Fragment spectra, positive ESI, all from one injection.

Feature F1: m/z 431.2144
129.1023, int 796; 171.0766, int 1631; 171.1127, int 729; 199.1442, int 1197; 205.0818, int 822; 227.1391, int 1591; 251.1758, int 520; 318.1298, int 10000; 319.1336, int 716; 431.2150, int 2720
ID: Likely formula C18H30N4O8 ([M+H]+, ion C18H31N4O8+). Likely class: Carboxylic acids and derivatives. RT = 0.6 min.
Annotated peaks: 129.1023 C6H13N2O+; 171.0766 C7H11N2O3+; 171.1127 C8H15N2O2+; 199.1442 C10H19N2O2+; 205.0818 C7H13N2O5+; 227.1391 C11H19N2O3+; 251.1758 C14H23N2O2+; 318.1298 C12H20N3O7+; 431.2150 precursor

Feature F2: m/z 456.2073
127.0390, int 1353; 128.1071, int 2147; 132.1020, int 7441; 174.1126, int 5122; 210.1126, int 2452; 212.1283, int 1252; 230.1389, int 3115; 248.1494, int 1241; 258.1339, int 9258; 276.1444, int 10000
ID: Likely formula C18H33NO12 ([M+H]+, ion C18H34NO12+). RT = 0.6 min.
Annotated peaks: 127.0390 C6H7O3+; 128.1071 C7H14NO+; 132.1020 C6H14NO2+; 174.1126 C8H16NO3+; 210.1126 C11H16NO3+; 212.1283 C11H18NO3+; 230.1389 C11H20NO4+; 248.1494 C11H22NO5+; 258.1339 C12H20NO5+; 276.1444 C12H22NO6+

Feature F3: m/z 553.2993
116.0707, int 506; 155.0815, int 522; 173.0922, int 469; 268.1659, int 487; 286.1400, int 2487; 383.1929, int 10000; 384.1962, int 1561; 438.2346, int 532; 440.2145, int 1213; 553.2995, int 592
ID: Likely formula C25H40N6O8 ([M+H]+, ion C25H41N6O8+). RT = 1.9 min.
Annotated peaks: 116.0707 C5H10NO2+; 155.0815 C7H11N2O2+; 173.0922 C7H13N2O3+; 268.1659 C13H22N3O3+; 286.1400 C12H20N3O5+; 383.1929 C17H27N4O6+; 438.2346 C20H32N5O6+; 440.2145 C19H30N5O7+; 553.2995 precursor

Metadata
Sample origin: Variovorax sp. GV035
Acquired on: Q Exactive
Material: culture supernatant
Extract: methanol-water (1:1)
Medium: R2A
Method: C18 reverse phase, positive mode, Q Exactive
Strain: Variovorax sp. GV035
Dataset: Populus trees 153 microbial isolates
Tags: Populus tree, Plant-microbiome
